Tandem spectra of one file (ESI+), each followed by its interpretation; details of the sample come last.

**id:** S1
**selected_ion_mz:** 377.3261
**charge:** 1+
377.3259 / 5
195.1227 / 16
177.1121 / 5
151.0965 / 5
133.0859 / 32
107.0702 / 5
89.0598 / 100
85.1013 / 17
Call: Composition C21H45O5+; not identified further. Eluted at 6.0 min.
Peak assignments: 85.1013: C6H13+ | 107.0702: C4H11O3+ | 151.0965: C6H15O4+ | 195.1227: C8H19O5+ | 377.3259: C21H45O5+ precursor

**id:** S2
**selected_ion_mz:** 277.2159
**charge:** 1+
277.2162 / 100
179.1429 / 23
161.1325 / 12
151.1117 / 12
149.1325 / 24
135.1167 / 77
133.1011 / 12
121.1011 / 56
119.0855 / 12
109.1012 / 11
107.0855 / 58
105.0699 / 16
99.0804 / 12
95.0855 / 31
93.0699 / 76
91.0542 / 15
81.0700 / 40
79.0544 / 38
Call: Composition C18H29O2+; not identified further. Eluted at 6.0 min.
Peak assignments: 79.0544: C6H7+ | 81.0700: C6H9+ | 91.0542: C7H7+ | 93.0699: C7H9+ | 95.0855: C7H11+ | 99.0804: C6H11O+ | 105.0699: C8H9+ | 107.0855: C8H11+ | 109.1012: C8H13+ | 119.0855: C9H11+ | 121.1011: C9H13+ | 133.1011: C10H13+ | 135.1167: C10H15+ | 149.1325: C11H17+ | 151.1117: C10H15O+ | 161.1325: C12H17+ | 179.1429: C12H19O+ loss of C6H10O | 277.2162: C18H29O2+ precursor

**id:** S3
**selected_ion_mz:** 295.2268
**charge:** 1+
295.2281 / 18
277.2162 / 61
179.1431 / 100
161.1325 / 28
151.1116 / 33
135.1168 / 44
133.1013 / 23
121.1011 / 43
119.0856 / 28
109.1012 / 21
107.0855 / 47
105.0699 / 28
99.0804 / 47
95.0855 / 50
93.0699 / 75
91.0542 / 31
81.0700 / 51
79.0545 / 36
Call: Ion C18H31O3+, likely [M+H]+ of C18H30O3; structure open. Eluted at 6.0 min.
Peak assignments: 79.0545: C6H7+ | 81.0700: C6H9+ | 91.0542: C7H7+ | 93.0699: C7H9+ | 95.0855: C7H11+ | 99.0804: C6H11O+ | 105.0699: C8H9+ | 107.0855: C8H11+ | 109.1012: C8H13+ | 119.0856: C9H11+ | 121.1011: C9H13+ | 133.1013: C10H13+ | 135.1168: C10H15+ | 151.1116: C10H15O+ | 161.1325: C12H17+ | 179.1431: C12H19O+ | 277.2162: C18H29O2+ loss of H2O | 295.2281: C18H31O3+ precursor

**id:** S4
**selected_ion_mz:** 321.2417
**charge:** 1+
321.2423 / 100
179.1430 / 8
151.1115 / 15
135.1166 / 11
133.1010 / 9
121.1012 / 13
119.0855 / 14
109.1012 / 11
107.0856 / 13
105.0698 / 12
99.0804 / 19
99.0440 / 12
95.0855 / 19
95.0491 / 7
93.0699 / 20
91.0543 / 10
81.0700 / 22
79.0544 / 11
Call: Composition C20H33O3+; not identified further. Eluted at 6.1 min.
Peak assignments: 79.0544: C6H7+ | 81.0700: C6H9+ | 91.0543: C7H7+ | 93.0699: C7H9+ | 95.0491: C6H7O+ | 95.0855: C7H11+ | 99.0440: C5H7O2+ | 99.0804: C6H11O+ | 105.0698: C8H9+ | 107.0856: C8H11+ | 109.1012: C8H13+ | 119.0855: C9H11+ | 121.1012: C9H13+ | 133.1010: C10H13+ | 135.1166: C10H15+ | 151.1115: C10H15O+ | 179.1430: C12H19O+ | 321.2423: C20H33O3+ precursor

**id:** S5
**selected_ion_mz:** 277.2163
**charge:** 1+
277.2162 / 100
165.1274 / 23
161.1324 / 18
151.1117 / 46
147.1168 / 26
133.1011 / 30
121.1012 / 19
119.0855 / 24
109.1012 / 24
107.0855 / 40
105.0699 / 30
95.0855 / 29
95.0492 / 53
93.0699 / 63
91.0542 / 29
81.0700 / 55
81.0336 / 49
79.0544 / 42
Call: Composition C18H29O2+; not identified further. Eluted at 6.1 min.
Peak assignments: 79.0544: C6H7+ | 81.0336: C5H5O+ | 81.0700: C6H9+ | 91.0542: C7H7+ | 93.0699: C7H9+ | 95.0492: C6H7O+ | 95.0855: C7H11+ | 105.0699: C8H9+ | 107.0855: C8H11+ | 109.1012: C8H13+ | 119.0855: C9H11+ | 121.1012: C9H13+ | 133.1011: C10H13+ | 147.1168: C11H15+ | 151.1117: C10H15O+ | 161.1324: C12H17+ | 165.1274: C11H17O+ | 277.2162: C18H29O2+ precursor

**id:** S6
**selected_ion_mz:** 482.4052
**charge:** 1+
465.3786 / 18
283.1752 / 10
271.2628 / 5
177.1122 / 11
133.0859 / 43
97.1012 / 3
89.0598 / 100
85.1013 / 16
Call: Ion C25H56NO7+, likely [M+NH4]+ of C25H52O7; structure open. Likely class: Organooxygen compounds. Eluted at 6.2 min.
Peak assignments: 85.1013: C6H13+ | 283.1752: C12H27O7+ | 465.3786: C25H53O7+ loss of NH3
Candidates for C25H52O7 [M+NH4]+, with the chance of each: CCCCCCCCCCCCCOCCOCCOCCOCCOCCOCCO (30%) | CC(C)CCCCCCCCCCOCCOCCOCCOCCOCCOCCO (9%) | other (61%)

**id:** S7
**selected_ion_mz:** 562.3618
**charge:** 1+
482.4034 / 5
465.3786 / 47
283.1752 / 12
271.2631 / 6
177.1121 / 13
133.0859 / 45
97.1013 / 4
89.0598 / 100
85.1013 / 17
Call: Ion C25H56NO10S+, likely [M+NH4]+ of C25H52O10S; structure open. Eluted at 6.2 min.
Peak assignments: 85.1013: C6H13+ | 89.0598: C4H9O2+ | 133.0859: C6H13O3+ | 177.1121: C8H17O4+ | 271.2631: C17H35O2+ | 283.1752: C12H27O7+ | 465.3786: C25H53O7+ loss of H3NO3S
Candidates for C25H52O10S [M+NH4]+, with the chance of each: CCCCCCCCCCCCCOCCOCCOCCOCCOCCOCCOS(=O)(=O)O (47%) | other (53%)

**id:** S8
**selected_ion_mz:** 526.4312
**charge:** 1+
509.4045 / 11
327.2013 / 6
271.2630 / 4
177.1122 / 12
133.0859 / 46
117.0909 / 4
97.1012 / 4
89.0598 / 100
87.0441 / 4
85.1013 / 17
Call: Ion C27H60NO8+, likely [M+NH4]+ of C27H56O8; structure open. Eluted at 6.2 min.
Peak assignments: 85.1013: C6H13+ | 87.0441: C4H7O2+ | 327.2013: C14H31O8+ | 509.4045: C27H57O8+ loss of NH3
Candidates for C27H56O8 [M+NH4]+, with the chance of each: CCCCCCCCCCCCCOCCOCCOCCOCCOCCOCCOCCO (19%) | CCCCCCCCCCCC(C)OCCOCCOCCOCCOCCOCCOCCO (in silico) (10%) | other (71%)

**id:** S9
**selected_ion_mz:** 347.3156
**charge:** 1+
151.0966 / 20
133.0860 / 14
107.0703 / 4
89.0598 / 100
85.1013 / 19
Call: Composition C20H43O4+; not identified further. Eluted at 6.4 min.
Peak assignments: 85.1013: C6H13+ | 107.0703: C4H11O3+ | 151.0966: C6H15O4+

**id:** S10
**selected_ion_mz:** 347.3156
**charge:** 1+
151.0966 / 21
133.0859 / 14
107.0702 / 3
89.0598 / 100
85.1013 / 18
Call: Composition C20H43O4+; not identified further. Eluted at 6.5 min.
Peak assignments: 85.1013: C6H13+ | 151.0966: C6H15O4+

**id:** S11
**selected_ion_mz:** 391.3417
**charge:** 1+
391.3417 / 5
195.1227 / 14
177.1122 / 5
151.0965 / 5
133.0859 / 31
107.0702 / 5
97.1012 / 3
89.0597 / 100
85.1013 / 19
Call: Composition C22H47O5+; not identified further. Likely class: Organooxygen compounds. Eluted at 6.5 min.
Peak assignments: 85.1013: C6H13+ | 107.0702: C4H11O3+ | 151.0965: C6H15O4+ | 195.1227: C8H19O5+ | 391.3417: C22H47O5+ precursor

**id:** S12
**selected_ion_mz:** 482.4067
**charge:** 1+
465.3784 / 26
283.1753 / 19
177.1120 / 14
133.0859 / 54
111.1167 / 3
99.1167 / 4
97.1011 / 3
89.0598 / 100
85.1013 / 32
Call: Ion C25H56NO7+, likely [M+NH4]+ of C25H52O7; structure open. Likely class: Organooxygen compounds. Eluted at 6.5 min.
Peak assignments: 85.1013: C6H13+ | 283.1753: C12H27O7+ | 465.3784: C25H53O7+ loss of NH3
Candidates for C25H52O7 [M+NH4]+, with the chance of each: CCCCCCCCCCCCCOCCOCCOCCOCCOCCOCCO (30%) | CC(C)CCCCCCCCCCOCCOCCOCCOCCOCCOCCO (9%) | other (61%)

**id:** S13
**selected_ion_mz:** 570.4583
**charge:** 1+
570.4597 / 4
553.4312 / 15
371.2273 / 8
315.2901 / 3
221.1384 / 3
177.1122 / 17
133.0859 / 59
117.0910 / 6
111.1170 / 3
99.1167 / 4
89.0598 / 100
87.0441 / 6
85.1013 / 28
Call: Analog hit: Polidocanol | CCCCCCCCCCCCOCCOCCOCCOCCOCCOCCOCCOCCOCCO | [M+NH4]+ | delta -30.0106 | -CH2O. That gives C29H60O9 ([M+NH4]+). The scaffold is a hypothesis. Eluted at 6.5 min.
Peak assignments: 85.1013: C6H13+ | 87.0441: C4H7O2+ | 89.0598: C4H9O2+ | 99.1167: C7H15+ | 111.1170: C8H15+ | 117.0910: C6H13O2+ | 133.0859: C6H13O3+ | 177.1122: C8H17O4+ | 221.1384: C10H21O5+ | 371.2273: C16H35O9+ | 553.4312: C29H61O9+ loss of NH3 | 570.4597: C29H64NO9+ precursor

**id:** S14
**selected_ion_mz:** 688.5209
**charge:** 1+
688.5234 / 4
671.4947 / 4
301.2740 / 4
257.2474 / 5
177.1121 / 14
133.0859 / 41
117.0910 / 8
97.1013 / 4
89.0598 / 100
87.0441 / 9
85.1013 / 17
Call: Level 3: related to the [M+NH4]+ ion of Polidocanol, CCCCCCCCCCCCOCCOCCOCCOCCOCCOCCOCCOCCOCCO, with +C4H8O2 (+88.0524 Da). That gives C34H70O12 ([M+NH4]+). The scaffold is a hypothesis. Eluted at 6.5 min.
Peak assignments: 85.1013: C6H13+ | 87.0441: C4H7O2+ | 89.0598: C4H9O2+ | 97.1013: C7H13+ | 117.0910: C6H13O2+ | 133.0859: C6H13O3+ | 177.1121: C8H17O4+ | 257.2474: C16H33O2+ | 301.2740: C18H37O3+ | 671.4947: C34H71O12+ loss of NH3 | 688.5234: C34H74NO12+ precursor

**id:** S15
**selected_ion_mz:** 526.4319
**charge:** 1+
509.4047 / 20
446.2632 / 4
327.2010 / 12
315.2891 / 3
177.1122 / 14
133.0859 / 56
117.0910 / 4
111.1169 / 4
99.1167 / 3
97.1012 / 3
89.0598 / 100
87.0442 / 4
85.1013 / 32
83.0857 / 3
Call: Ion C27H60NO8+, likely [M+NH4]+ of C27H56O8; structure open. Likely class: Organooxygen compounds. Eluted at 6.5 min.
Peak assignments: 85.1013: C6H13+ | 327.2010: C14H31O8+ | 509.4047: C27H57O8+ loss of NH3
Candidates for C27H56O8 [M+NH4]+, with the chance of each: CCCCCCCCCCCCCOCCOCCOCCOCCOCCOCCOCCO (19%) | CCCCCCCCCCCC(C)OCCOCCOCCOCCOCCOCCOCCO (in silico) (10%) | other (71%)

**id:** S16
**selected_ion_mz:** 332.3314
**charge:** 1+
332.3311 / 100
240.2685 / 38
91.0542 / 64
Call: Benzyl-dimethyl-tetradecylammonium, CCCCCCCCCCCCCC[N+](C)(C)Cc1ccccc1 or a close isomer (C23H42N, [M]+). Likely class: Benzene and substituted derivatives. Eluted at 6.5 min.
Peak assignments: 91.0542: C7H7+ | 240.2685: C16H34N+ loss of C7H8 | 332.3311: C23H42N+ precursor
Candidates for C23H42N [M]+, with the chance of each: Benzyl-dimethyl-tetradecylammonium, CCCCCCCCCCCCCC[N+](C)(C)Cc1ccccc1 (99%) | other (1%)

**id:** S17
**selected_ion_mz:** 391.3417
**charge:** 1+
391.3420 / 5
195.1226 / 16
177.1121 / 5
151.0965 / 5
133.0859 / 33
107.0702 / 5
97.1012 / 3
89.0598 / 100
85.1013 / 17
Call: Composition C22H47O5+; not identified further. Eluted at 6.6 min.
Peak assignments: 85.1013: C6H13+ | 107.0702: C4H11O3+ | 151.0965: C6H15O4+ | 195.1226: C8H19O5+ | 391.3420: C22H47O5+ precursor

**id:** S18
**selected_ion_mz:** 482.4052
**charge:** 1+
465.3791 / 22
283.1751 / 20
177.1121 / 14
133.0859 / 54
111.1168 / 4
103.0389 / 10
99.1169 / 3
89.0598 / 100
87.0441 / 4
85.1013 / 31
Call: Ion C25H56NO7+, likely [M+NH4]+ of C25H52O7; structure open. Eluted at 6.6 min.
Peak assignments: 85.1013: C6H13+ | 87.0441: C4H7O2+ | 103.0389: C4H7O3+ | 111.1168: C8H15+ | 283.1751: C12H27O7+ | 465.3791: C25H53O7+ loss of NH3
Candidates for C25H52O7 [M+NH4]+, with the chance of each: CCCCCCCCCCCCCOCCOCCOCCOCCOCCOCCO (30%) | CC(C)CCCCCCCCCCOCCOCCOCCOCCOCCOCCO (9%) | other (61%)

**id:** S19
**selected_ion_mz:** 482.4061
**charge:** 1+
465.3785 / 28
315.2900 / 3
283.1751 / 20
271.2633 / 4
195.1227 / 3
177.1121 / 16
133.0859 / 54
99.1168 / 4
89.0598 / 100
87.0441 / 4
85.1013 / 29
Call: Ion C25H56NO7+, likely [M+NH4]+ of C25H52O7; structure open. Likely class: Organooxygen compounds. Eluted at 6.6 min.
Peak assignments: 85.1013: C6H13+ | 283.1751: C12H27O7+ | 465.3785: C25H53O7+ loss of NH3
Candidates for C25H52O7 [M+NH4]+, with the chance of each: CCCCCCCCCCCCCOCCOCCOCCOCCOCCOCCO (30%) | CC(C)CCCCCCCCCCOCCOCCOCCOCCOCCOCCO (9%) | other (61%)

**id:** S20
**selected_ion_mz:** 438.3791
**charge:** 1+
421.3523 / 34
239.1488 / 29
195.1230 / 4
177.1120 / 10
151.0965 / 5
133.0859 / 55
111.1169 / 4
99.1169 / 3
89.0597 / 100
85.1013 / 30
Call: Ion C23H52NO6+, likely [M+NH4]+ of C23H48O6; structure open. Eluted at 6.6 min.
Peak assignments: 85.1013: C6H13+ | 151.0965: C6H15O4+ | 195.1230: C8H19O5+ | 239.1488: C10H23O6+ | 421.3523: C23H49O6+ loss of NH3
Candidates for C23H48O6 [M+NH4]+, with the chance of each: 2-[2-[2-[2-(2-tridecoxyethoxy)ethoxy]ethoxy]ethoxy]ethanol, CCCCCCCCCCCCCOCCOCCOCCOCCOCCO (30%) | other (70%)

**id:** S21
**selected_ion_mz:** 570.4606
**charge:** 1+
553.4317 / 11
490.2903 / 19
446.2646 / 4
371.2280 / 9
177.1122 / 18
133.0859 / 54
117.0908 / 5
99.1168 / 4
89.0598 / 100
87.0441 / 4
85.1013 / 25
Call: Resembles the [M+NH4]+ spectrum of Polidocanol (CCCCCCCCCCCCOCCOCCOCCOCCOCCOCCOCCOCCOCCO, m/z 600.4681); the precursor differs by -CH2O. That gives C29H60O9 ([M+NH4]+). The link is tentative. Eluted at 6.6 min.
Peak assignments: 85.1013: C6H13+ | 87.0441: C4H7O2+ | 89.0598: C4H9O2+ | 99.1168: C7H15+ | 117.0908: C6H13O2+ | 133.0859: C6H13O3+ | 177.1122: C8H17O4+ | 371.2280: C16H35O9+ | 553.4317: C29H61O9+ loss of NH3

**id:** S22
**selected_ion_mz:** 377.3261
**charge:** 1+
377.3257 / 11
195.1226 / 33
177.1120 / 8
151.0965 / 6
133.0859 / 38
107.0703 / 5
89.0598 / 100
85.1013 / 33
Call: Composition C21H45O5+; not identified further. Eluted at 6.7 min.
Peak assignments: 85.1013: C6H13+ | 107.0703: C4H11O3+ | 151.0965: C6H15O4+ | 195.1226: C8H19O5+ | 377.3257: C21H45O5+ precursor

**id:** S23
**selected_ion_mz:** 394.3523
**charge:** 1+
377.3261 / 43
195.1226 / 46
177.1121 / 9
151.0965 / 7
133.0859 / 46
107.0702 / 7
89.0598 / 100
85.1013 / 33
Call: Ion C21H48NO5+, likely [M+NH4]+ of C21H44O5; structure open. Eluted at 6.7 min.
Peak assignments: 85.1013: C6H13+ | 107.0702: C4H11O3+ | 151.0965: C6H15O4+ | 195.1226: C8H19O5+ | 377.3261: C21H45O5+ loss of NH3
Candidates for C21H44O5 [M+NH4]+, with the chance of each: 2-[2-[2-(2-tridecoxyethoxy)ethoxy]ethoxy]ethanol, CCCCCCCCCCCCCOCCOCCOCCOCCO (39%) | 2-[2-[2-[2-(11-methyldodecoxy)ethoxy]ethoxy]ethoxy]ethanol, CC(C)CCCCCCCCCCOCCOCCOCCOCCO (11%) | CCCCCCCCCC(C)CCOCCOCCOCCOCCO (in silico) (3%) | other (47%)

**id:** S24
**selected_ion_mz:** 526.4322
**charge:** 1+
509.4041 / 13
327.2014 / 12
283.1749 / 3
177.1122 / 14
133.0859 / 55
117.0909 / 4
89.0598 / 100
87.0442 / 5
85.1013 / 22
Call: Ion C27H60NO8+, likely [M+NH4]+ of C27H56O8; structure open. Likely class: Organooxygen compounds. Eluted at 6.7 min.
Peak assignments: 85.1013: C6H13+ | 87.0442: C4H7O2+ | 327.2014: C14H31O8+ | 509.4041: C27H57O8+ loss of NH3
Candidates for C27H56O8 [M+NH4]+, with the chance of each: CCCCCCCCCCCCCOCCOCCOCCOCCOCCOCCOCCO (19%) | CCCCCCCCCCCC(C)OCCOCCOCCOCCOCCOCCOCCO (in silico) (10%) | other (71%)

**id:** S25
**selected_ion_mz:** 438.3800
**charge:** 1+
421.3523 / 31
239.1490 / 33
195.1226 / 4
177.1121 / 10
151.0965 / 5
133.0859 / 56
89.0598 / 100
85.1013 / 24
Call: Ion C23H52NO6+, likely [M+NH4]+ of C23H48O6; structure open. Likely class: Organooxygen compounds. Eluted at 6.7 min.
Peak assignments: 85.1013: C6H13+ | 151.0965: C6H15O4+ | 195.1226: C8H19O5+ | 239.1490: C10H23O6+ | 421.3523: C23H49O6+ loss of NH3
Candidates for C23H48O6 [M+NH4]+, with the chance of each: 2-[2-[2-[2-(2-tridecoxyethoxy)ethoxy]ethoxy]ethoxy]ethanol, CCCCCCCCCCCCCOCCOCCOCCOCCOCCO (30%) | other (70%)

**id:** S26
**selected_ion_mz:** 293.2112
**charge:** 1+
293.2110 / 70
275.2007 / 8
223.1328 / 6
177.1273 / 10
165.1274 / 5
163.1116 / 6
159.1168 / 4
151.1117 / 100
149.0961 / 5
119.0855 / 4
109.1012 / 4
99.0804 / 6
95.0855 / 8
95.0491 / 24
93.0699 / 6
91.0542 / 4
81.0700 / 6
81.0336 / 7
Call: Composition C18H29O3+; not identified further. Eluted at 6.7 min.
Peak assignments: 81.0336: C5H5O+ | 81.0700: C6H9+ | 91.0542: C7H7+ | 93.0699: C7H9+ | 95.0491: C6H7O+ | 95.0855: C7H11+ | 99.0804: C6H11O+ | 119.0855: C9H11+ | 149.0961: C10H13O+ | 151.1117: C10H15O+ | 163.1116: C11H15O+ | 165.1274: C11H17O+ | 177.1273: C12H17O+ | 223.1328: C13H19O3+ loss of C5H10 | 275.2007: C18H27O2+ loss of H2O | 293.2110: C18H29O3+ precursor

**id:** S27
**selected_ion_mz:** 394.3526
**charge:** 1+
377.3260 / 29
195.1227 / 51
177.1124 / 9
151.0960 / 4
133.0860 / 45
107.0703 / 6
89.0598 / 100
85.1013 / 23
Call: Ion C21H48NO5+, likely [M+NH4]+ of C21H44O5; structure open. Likely class: Organooxygen compounds. Eluted at 6.8 min.
Peak assignments: 85.1013: C6H13+ | 107.0703: C4H11O3+ | 195.1227: C8H19O5+ | 377.3260: C21H45O5+ loss of NH3
Candidates for C21H44O5 [M+NH4]+, with the chance of each: 2-[2-[2-(2-tridecoxyethoxy)ethoxy]ethoxy]ethanol, CCCCCCCCCCCCCOCCOCCOCCOCCO (13%) | 2-[2-[2-(2-tridecan-7-yloxyethoxy)ethoxy]ethoxy]ethanol, CCCCCCC(CCCCCC)OCCOCCOCCOCCO (6%) | CCCCCCCCCCCC(C)OCCOCCOCCOCCO (in silico) (4%) | other (77%)

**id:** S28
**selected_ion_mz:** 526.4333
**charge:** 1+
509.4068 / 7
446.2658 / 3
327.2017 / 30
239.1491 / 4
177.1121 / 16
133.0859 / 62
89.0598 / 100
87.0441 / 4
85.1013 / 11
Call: Ion C27H60NO8+, likely [M+NH4]+ of C27H56O8; structure open. Eluted at 6.8 min.
Peak assignments: 85.1013: C6H13+ | 87.0441: C4H7O2+ | 327.2017: C14H31O8+ | 509.4068: C27H57O8+ loss of NH3
Candidates for C27H56O8 [M+NH4]+, with the chance of each: CCCCCCCCCCCCCOCCOCCOCCOCCOCCOCCOCCO (19%) | CCCCCCCCCCCC(C)OCCOCCOCCOCCOCCOCCOCCO (in silico) (10%) | other (71%)

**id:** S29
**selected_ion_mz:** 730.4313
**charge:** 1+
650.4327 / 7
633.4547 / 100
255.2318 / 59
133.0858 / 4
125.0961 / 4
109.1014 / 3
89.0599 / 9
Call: No confident match or formula. Eluted at 6.8 min.

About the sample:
Organism listed for the study: Homo sapiens
Mass spectrometer: Q Exactive
Preparation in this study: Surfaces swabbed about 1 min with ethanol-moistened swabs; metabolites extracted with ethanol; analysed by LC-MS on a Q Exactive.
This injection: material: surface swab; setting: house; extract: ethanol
Data set: Homechem LCMS data
Tags: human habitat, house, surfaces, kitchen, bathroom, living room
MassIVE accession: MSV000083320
